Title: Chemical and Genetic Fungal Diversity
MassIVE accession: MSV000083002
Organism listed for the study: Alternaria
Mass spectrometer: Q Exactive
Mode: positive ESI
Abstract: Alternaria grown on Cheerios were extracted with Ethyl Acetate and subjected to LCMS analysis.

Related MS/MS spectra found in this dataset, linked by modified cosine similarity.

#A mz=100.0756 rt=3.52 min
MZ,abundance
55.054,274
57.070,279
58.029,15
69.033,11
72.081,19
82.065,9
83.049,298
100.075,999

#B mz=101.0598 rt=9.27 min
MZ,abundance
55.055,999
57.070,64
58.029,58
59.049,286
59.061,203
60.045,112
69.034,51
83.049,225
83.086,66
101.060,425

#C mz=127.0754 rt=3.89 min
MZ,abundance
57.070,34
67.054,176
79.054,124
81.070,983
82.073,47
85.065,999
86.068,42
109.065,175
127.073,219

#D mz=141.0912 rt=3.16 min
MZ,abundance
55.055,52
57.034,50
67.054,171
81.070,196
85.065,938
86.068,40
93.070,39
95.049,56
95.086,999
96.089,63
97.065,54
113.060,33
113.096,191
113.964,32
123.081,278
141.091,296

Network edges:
C vs B: delta m/z 26.016, +C2H2
B vs A: delta m/z 0.984, +O -HN
D vs C: delta m/z 14.016, +CH2

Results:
B: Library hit: 5-valerolactone; C5H8O2; [M+H]+; O=C1CCCCO1. Class: Lactones.
C: Ion formula C7H11O2+; adduct and structure open. Estimated probability 1.00.
A: Ion formula C5H10NO+; adduct and structure open. Estimated probability 1.00.
D: Likely formula C8H12O2 ([M+H]+, ion C8H13O2+). Estimated probability 0.75.
